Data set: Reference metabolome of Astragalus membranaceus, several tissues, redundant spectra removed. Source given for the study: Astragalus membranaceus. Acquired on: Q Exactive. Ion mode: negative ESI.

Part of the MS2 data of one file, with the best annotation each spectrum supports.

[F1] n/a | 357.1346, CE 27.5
strong (>30%): 177.0557 [C10H9O3-] 203.0713 [C12H11O3-] 297.0771 [C17H13O5-] 309.0774 [C18H13O5-] 312.1010 [C18H16O5-•] 324.1004 [C19H16O5-•] 327.1238 [C19H19O5-] 339.1242 [C20H19O5-] 357.1348 [precursor]
medium (5-30%): 221.0821 [C12H13O4-]
ID: C20H21O6-; most likely C20H22O6 as [M-H]-. No structure assigned. Estimated probability 0.99.
Ranked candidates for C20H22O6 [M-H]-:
- Dehydrodiconiferyl alcohol, COc1cc(C2Oc3c(OC)cc(C=CCO)cc3C2CO)ccc1O (0.13)
- COc1cc(C2Oc3cc(C=CCO)cc(OC)c3C2CO)ccc1O (0.06)
- not listed (0.81)

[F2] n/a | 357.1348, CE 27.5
strong (>30%): 136.0165 [C7H4O3-•] 151.0400 [C8H7O3-] 357.1345 [precursor]
medium (5-30%): 122.0374 177.0559 [C10H9O3-] 203.0710 297.0772 309.0782 327.1246 339.1240
ID: Tentative: pinoresinol (C20H22O6, [M-H]-), COc1cc(C2OCC3C(c4ccc(O)c(OC)c4)OCC23)ccc1O, or a close isomer.

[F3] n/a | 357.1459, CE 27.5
strong (>30%): 74.0247 [C2H4NO2-] 116.0505 [C8H6N-] 203.0828 [C11H11N2O2-] 313.1561 [C18H21N2O3-] 357.1464 [precursor]
medium (5-30%): 72.0455 [C3H6NO-] 159.0928 [C10H11N2-] 166.0871 [C9H12NO2-] 184.0979 [C9H14NO3-] 209.1180 [C12H17O3-]
ID: C19H21N2O5-; most likely C19H22N2O5 as [M-H]-. No structure assigned. Class: Carboxylic acids and derivatives. Estimated probability 0.89.

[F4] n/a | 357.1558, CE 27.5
strong (>30%): 59.0138 [C2H3O2-]
medium (5-30%): 149.0245 [C8H5O3-] 297.1342 [C15H21O6-]
weak (<5%): 71.0137 85.0296 101.0245 113.0245 161.0460 195.0676 357.1561 [precursor]
ID: Ion formula C17H25O8-; adduct and structure open. Estimated probability 0.97.

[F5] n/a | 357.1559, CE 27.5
strong (>30%): 59.0138 [C2H3O2-]
medium (5-30%): 297.1347 [C15H21O6-]
weak (<5%): 71.0137 101.0245 151.0404 161.0459
ID: Ion formula C17H25O8-; adduct and structure open. Estimated probability 0.97.

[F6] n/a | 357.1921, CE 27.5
strong (>30%): 59.0138 [C2H3O2-]
medium (5-30%): 71.0137 [C3H3O2-]
weak (<5%): 85.0295 [C4H5O2-] 101.0243 113.0241 161.0457 315.1810
ID: C18H29O7-; most likely C18H30O7 as [M-H]-. No structure assigned. Estimated probability 0.97.

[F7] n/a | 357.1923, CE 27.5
strong (>30%): 59.0138 [C2H3O2-]
medium (5-30%): 223.1340 [C13H19O3-] 297.1721 [C16H25O5-]
weak (<5%): 209.1187
ID: Ion formula C18H29O7-; adduct and structure open. Estimated probability 0.99.

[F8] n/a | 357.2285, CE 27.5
strong (>30%): 171.1027 [C9H15O3-] 357.2287 [precursor]
medium (5-30%): 193.1233 [C12H17O2-] 197.1182 [C11H17O3-] 211.1340 [C12H19O3-] 225.1485 229.1446 [C12H21O4-]
weak (<5%): 84.0217 201.1131 [C10H17O4-] 269.1768 [C15H25O4-]
ID: C19H33O6-; most likely C19H34O6 as [M-H]-. No structure assigned. Class: Fatty Acyls. Estimated probability 0.95.

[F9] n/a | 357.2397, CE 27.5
strong (>30%): 125.0972 [C8H13O-] 186.1136 [C9H16NO3-]
medium (5-30%): 172.0978 [C8H14NO3-]
weak (<5%): 111.0812
ID: Best ion formula, uncertain: C18H33N2O5-. Estimated probability 0.58.

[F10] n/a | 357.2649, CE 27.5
strong (>30%): 357.2653 [precursor]
medium (5-30%): 129.0923 [C7H13O2-] 197.1547 [C12H21O2-] 227.1653 [C13H23O3-] 239.1652 [C14H23O3-] 321.2450 [C20H33O3-]
weak (<5%): 99.0814 [C6H11O-] 185.1183 [C10H17O3-] 211.1702 [C13H23O2-] 225.1506 [C13H21O3-]
ID: Ion formula C20H37O5-; adduct and structure open. Class: Fatty Acyls. Estimated probability 1.00.

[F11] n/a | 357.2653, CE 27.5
strong (>30%): 227.1655 [C13H23O3-] 357.2653 [precursor]
medium (5-30%): 99.0818 [C6H11O-] 129.0922 [C7H13O2-] 209.1543 [C13H21O2-] 239.1656 [C14H23O3-] 321.2436 [C20H33O3-]
weak (<5%): 59.0137 [C2H3O2-] 197.1549 [C12H21O2-] 225.1500 [C13H21O3-]
ID: Ion formula C20H37O5-; adduct and structure open. Estimated probability 1.00.

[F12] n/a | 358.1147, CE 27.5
strong (>30%): 164.0717 [C9H10NO2-] 177.0432 [C9H7NO3-•] 178.0509 [C9H8NO3-] 358.1151 [precursor]
medium (5-30%): 59.0138 [C2H3O2-] 136.0404 [C7H6NO2-] 147.0452 [C9H7O2-] 149.0480 [C8H7NO2-•] 150.0560 [C8H8NO2-] 340.1029
ID: C15H20NO9-; most likely C15H21NO9 as [M-H]-. No structure assigned. Estimated probability 0.87.

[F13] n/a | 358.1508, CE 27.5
strong (>30%): 147.0452 [C9H7O2-] 164.0717 [C9H10NO2-]
medium (5-30%): 72.0090 [C2H2NO2-]
weak (<5%): 178.0511
ID: Ion C16H24NO8-; neutral C16H25NO8, RDBE 5; structure open.

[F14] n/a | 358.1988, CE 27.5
strong (>30%): 102.0561 [C4H8NO2-] 128.0353 [C5H6NO3-] 229.1555 [C11H21N2O3-] 358.1987 [precursor]
medium (5-30%): 84.0455 [C4H6NO-] 115.0877 [C5H11N2O-] 146.0457 [C5H8NO4-] 171.1497 [C9H19N2O-] 211.1453 [C11H19N2O2-] 228.1713 [C11H22N3O2-]
ID: Ion formula C16H28N3O6-; adduct and structure open. Estimated probability 1.00.

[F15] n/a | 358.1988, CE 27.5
strong (>30%): 88.0403 [C3H6NO2-] 242.1877 [C12H24N3O2-] 358.1986 [precursor]
medium (5-30%): 71.0138 [C3H3O2-] 74.0247 [C2H4NO2-] 115.0036 [C4H3O4-] 129.1034 [C6H13N2O-] 132.0298 [C4H6NO4-] 225.1608 [C12H21N2O2-] 243.1713 [C12H23N2O3-]
ID: Ion formula C16H28N3O6-; adduct and structure open. Estimated probability 1.00.

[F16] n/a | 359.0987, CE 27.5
strong (>30%): 138.0322 [C7H6O3-•] 153.0557 [C8H9O3-] 182.0222 [C8H6O5-•] 197.0457 [C9H9O5-]
medium (5-30%): 123.0087 359.0985 [precursor]
weak (<5%): 140.0114 155.0351 166.9982
ID: C15H19O10-; most likely C15H20O10 as [M-H]-. No structure assigned. Class: Tannins. Estimated probability 0.99.

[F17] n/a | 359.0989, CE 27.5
strong (>30%): 138.0323 [C7H6O3-•] 182.0223 [C8H6O5-•] 197.0457 [C9H9O5-]
medium (5-30%): 59.0138 [C2H3O2-] 123.0084 137.0609 [C8H9O2-] 153.0556 [C8H9O3-] 166.9985 179.0352 [C9H7O4-] 359.0995 [precursor]
ID: C15H19O10-; most likely C15H20O10 as [M-H]-. No structure assigned. Estimated probability 0.96.

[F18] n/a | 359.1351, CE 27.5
strong (>30%): 59.0138 [C2H3O2-] 137.0608 [C8H9O2-]
medium (5-30%): 107.0502 [C7H7O-] 119.0502 [C8H7O-]
weak (<5%): 299.1138 359.1337 [precursor]
ID: C16H23O9-; most likely C14H20O7 as [M+CH3COO]-. No structure assigned. Estimated probability 0.82.
Ranked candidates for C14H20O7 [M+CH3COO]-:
- OCCc1ccccc1OC1OC(CO)C(O)C(O)C1O (in silico) (0.13)
- not listed (0.87)

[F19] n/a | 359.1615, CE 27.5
strong (>30%): 74.0247 [C2H4NO2-] 111.0815 [C7H11O-] 203.0830 [C11H11N2O2-] 359.1616 [precursor]
medium (5-30%): 116.0505 [C8H6N-] 168.1030 [C9H14NO2-] 212.0922 [C10H14NO4-] 230.1037 [C10H16NO5-]
weak (<5%): 128.1080 [C7H14NO-] 159.0933 [C10H11N2-]
ID: Ion formula C19H23N2O5-; adduct and structure open. Class: Carboxylic acids and derivatives. Estimated probability 1.00.

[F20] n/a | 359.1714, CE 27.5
strong (>30%): 183.1390 [C11H19O2-] 227.1290 [C12H19O4-] 359.1716 [precursor]
medium (5-30%): 165.1284 [C11H17O-]
weak (<5%): 149.0455 [C5H9O5-]
ID: C17H27O8-; most likely C17H28O8 as [M-H]-. No structure assigned. Estimated probability 0.89.

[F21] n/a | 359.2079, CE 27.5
strong (>30%): 81.0346 [C5H5O-] 99.0451 [C5H7O2-] 171.1027 [C9H15O3-] 201.1133 [C10H17O4-] 359.2082 [precursor]
medium (5-30%): 87.0451 [C4H7O2-] 213.1135 [C11H17O4-] 223.1343 [C13H19O3-] 271.1552 [C14H23O5-] 341.1971 [C18H29O6-]
ID: C18H31O7-; most likely C18H32O7 as [M-H]-. No structure assigned. Estimated probability 0.98.

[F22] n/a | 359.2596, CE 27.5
strong (>30%): 359.2596 [precursor]
medium (5-30%): 71.0501 [C4H7O-] 97.0658 [C6H9O-] 287.2029 [C19H27O2-]
weak (<5%): 134.0533 223.8348 249.1858 [C16H25O2-] 275.2029 [C18H27O2-] 303.2333 [C20H31O2-] 341.2490 [C23H33O2-]
ID: Ion formula C23H35O3-; adduct and structure open. Estimated probability 1.00.

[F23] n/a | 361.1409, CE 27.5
strong (>30%): 162.0561 [C9H8NO2-] 189.0433 [C10H7NO3-•] 267.1142 [C16H15N2O2-] 343.1300 [C18H19N2O5-] 361.1412 [precursor]
medium (5-30%): 160.0401 [C9H6NO2-] 161.0481 [C9H7NO2-•] 221.0695 [C11H11NO4-•] 255.1141 [C15H15N2O2-] 311.1039 [C17H15N2O4-]
ID: Ion formula C18H21N2O6-; adduct and structure open. Estimated probability 0.93.

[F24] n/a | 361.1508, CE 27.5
strong (>30%): 109.0658 [C7H9O-] 127.0764 [C7H11O2-] 361.1510 [precursor]
medium (5-30%): 59.0138 [C2H3O2-] 71.0138 [C3H3O2-] 73.0294 [C3H5O2-] 85.0294 [C4H5O2-] 101.0244 [C4H5O3-] 171.1026 [C9H15O3-] 207.0874 [C8H15O6-]
ID: Best ion formula, uncertain: C16H25O9-. Estimated probability 0.52.

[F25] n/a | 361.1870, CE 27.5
strong (>30%): 183.1390 [C11H19O2-] 227.1289 [C12H19O4-] 361.1869 [precursor]
medium (5-30%): 129.0192 [C5H5O4-] 165.1283 [C11H17O-] 213.1496 [C12H21O3-]
weak (<5%): 55.0188 [C3H3O-] 59.0137 147.0300 195.1392 [C12H19O2-]
ID: Ion formula C17H29O8-; adduct and structure open. Estimated probability 0.98.

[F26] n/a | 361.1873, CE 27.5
strong (>30%): 59.0138 [C2H3O2-] 71.0137 [C3H3O2-] 89.0244 [C3H5O3-] 361.1867 [precursor]
medium (5-30%): 85.0293 [C4H5O2-] 99.0815 [C6H11O-] 101.0244 [C4H5O3-] 113.0243 [C5H5O3-] 119.0348 [C4H7O4-] 179.0562 [C6H11O6-]
ID: C17H29O8-; most likely C17H30O8 as [M-H]-. No structure assigned. Estimated probability 0.99.

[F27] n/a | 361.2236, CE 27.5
strong (>30%): 171.1026 [C9H15O3-] 361.2232 [precursor]
medium (5-30%): 57.0345 [C3H5O-] 83.0502 [C5H7O-] 101.0607 [C5H9O2-] 201.1136 [C10H17O4-] 237.1498 271.1702 [C18H23O2-] 273.1875 317.1763
ID: C18H33O7-; most likely C18H34O7 as [M-H]-. No structure assigned. Estimated probability 0.92.

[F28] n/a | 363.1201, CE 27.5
strong (>30%): 82.0298 [C4H4NO-] 164.0354 [C8H6NO3-] 196.0616 [C9H10NO4-] 287.1041 [C15H15N2O4-] 331.0939 [C16H15N2O6-] 363.1200 [precursor]
medium (5-30%): 136.0405 [C7H6NO2-] 194.0459 [C9H8NO4-] 195.0536 [C9H9NO4-•] 244.0987 [C14H14NO3-]
ID: C17H19N2O7-; most likely C17H20N2O7 as [M-H]-. No structure assigned. Estimated probability 0.93.

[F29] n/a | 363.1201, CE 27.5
strong (>30%): 82.0298 [C4H4NO-] 164.0354 [C8H6NO3-] 196.0616 [C9H10NO4-] 287.1041 [C15H15N2O4-] 331.0939 [C16H15N2O6-] 363.1200 [precursor]
medium (5-30%): 136.0405 [C7H6NO2-] 194.0459 [C9H8NO4-] 195.0536 [C9H9NO4-•] 244.0987 [C14H14NO3-]
ID: C17H19N2O7-; most likely C17H20N2O7 as [M-H]-. No structure assigned. Estimated probability 0.93.

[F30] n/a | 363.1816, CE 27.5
strong (>30%): 363.1818 [precursor]
medium (5-30%): 319.1917 [C19H27O4-] 345.1711 [C20H25O5-]
weak (<5%): 59.0138 [C2H3O2-] 71.0138 [C3H3O2-] 85.0295 [C4H5O2-] 89.0245 [C3H5O3-] 101.0243 [C4H5O3-] 113.0246 [C5H5O3-] 275.2035
ID: C20H27O6-; most likely C20H28O6 as [M-H]-. No structure assigned. Estimated probability 0.99.
Ranked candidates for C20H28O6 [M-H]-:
- C=C1CC23CC1(O)CCC2C1(C)CC(O)CC(C)(C(=O)O)C1C3C(=O)O (0.10)
- Gibberellin A100, C=C1C(O)C23CC1(O)CCC2C1(C)CCCC(C)(C(=O)O)C1C3C(=O)O (0.04)
- not listed (0.86)

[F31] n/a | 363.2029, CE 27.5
strong (>30%): 201.1497 [C11H21O3-] 363.2029 [precursor]
medium (5-30%): 59.0138 [C2H3O2-] 71.0137 [C3H3O2-] 85.0295 [C4H5O2-] 101.0242 [C4H5O3-] 215.1290 [C11H19O4-]
weak (<5%): 73.0294 [C3H5O2-] 89.0244 [C3H5O3-] 113.0242 [C5H5O3-]
ID: C17H31O8-; most likely C17H32O8 as [M-H]-. No structure assigned. Estimated probability 0.99.

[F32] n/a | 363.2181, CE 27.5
strong (>30%): 289.1812 [C18H25O3-]
medium (5-30%): 123.0814 [C8H11O-] 233.1551 [C15H21O2-] 245.1911 [C17H25O-] 271.1711 [C18H23O2-] 363.2176 [precursor]
weak (<5%): 59.0139 149.0972 247.1710
ID: Ion formula C21H31O5-; adduct and structure open. Class: Fatty Acyls. Estimated probability 0.92.

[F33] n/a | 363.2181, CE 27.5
strong (>30%): 289.1813 [C18H25O3-]
medium (5-30%): 119.0866 [C9H11-] 123.0816 [C8H11O-] 233.1552 [C15H21O2-] 245.1911 [C17H25O-] 271.1705 [C18H23O2-] 363.2190 [precursor]
weak (<5%): 59.0137 149.0969 247.1699
ID: Ion formula C21H31O5-; adduct and structure open. Class: Fatty Acyls. Estimated probability 0.92.

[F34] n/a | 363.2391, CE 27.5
strong (>30%): 171.1027 [C9H15O3-] 201.1134 [C10H17O4-] 363.2396 [precursor]
medium (5-30%): 59.0138 [C2H3O2-] 185.1185 [C10H17O3-] 213.1134 289.1810 345.2276
weak (<5%): 141.0924 [C8H13O2-] 327.2168
ID: C18H35O7-; most likely C18H36O7 as [M-H]-. No structure assigned. Class: Fatty Acyls. Estimated probability 0.99.
Ranked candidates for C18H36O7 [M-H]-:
- CCCCCC(O)C(O)C(O)C(O)C(O)CCCCCCCC(=O)O (in silico) (0.09)
- 9,10,12,13,18-pentahydroxyoctadecanoic acid, O=C(O)CCCCCCCC(O)C(O)CC(O)C(O)CCCCCO (0.05)
- not listed (0.86)

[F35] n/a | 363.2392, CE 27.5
strong (>30%): 171.1027 [C9H15O3-] 201.1134 [C10H17O4-] 363.2393 [precursor]
medium (5-30%): 59.0138 [C2H3O2-] 71.0137 [C3H3O2-] 141.0924 [C8H13O2-] 193.0501 213.1134 289.1812 345.2296 [C18H33O6-]
ID: C18H35O7-; most likely C18H36O7 as [M-H]-. No structure assigned. Class: Fatty Acyls. Estimated probability 0.97.
Ranked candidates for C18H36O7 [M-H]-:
- CCCCCC(O)C(O)C(O)C(O)C(O)CCCCCCCC(=O)O (in silico) (0.09)
- 9,10,12,13,18-pentahydroxyoctadecanoic acid, O=C(O)CCCCCCCC(O)C(O)CC(O)C(O)CCCCCO (0.05)
- not listed (0.86)

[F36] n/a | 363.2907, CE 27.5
strong (>30%): 363.2908 [precursor]
medium (5-30%): 223.1342 [C13H19O3-] 251.2015 [C16H27O2-] 263.2011 345.2818 [C23H37O2-]
weak (<5%): 56.0300 63.0514 76.9486 195.1388 [C12H19O2-]
ID: C23H39O3-; most likely C23H40O3 as [M-H]-. No structure assigned. Estimated probability 0.99.

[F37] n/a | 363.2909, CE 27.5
strong (>30%): 363.2909 [precursor]
medium (5-30%): 223.1336 [C13H19O3-] 251.2018 [C16H27O2-]
weak (<5%): 99.0815 [C6H11O-] 129.0919 [C7H13O2-] 195.1389 [C12H19O2-] 205.1245 [C13H17O2-] 263.2014 [C17H27O2-] 293.2120 [C18H29O3-] 345.2800 [C23H37O2-]
ID: C23H39O3-; most likely C23H40O3 as [M-H]-. No structure assigned. Estimated probability 0.97.

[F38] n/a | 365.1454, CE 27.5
strong (>30%): 101.0608 [C5H9O2-] 365.1453 [precursor]
medium (5-30%): 59.0138 [C2H3O2-] 85.0295 [C4H5O2-]
weak (<5%): 71.0138 111.0814 113.0246 173.0817 193.0483 263.0781 [C10H15O8-]
ID: Ion formula C15H25O10-; adduct and structure open. Estimated probability 1.00.
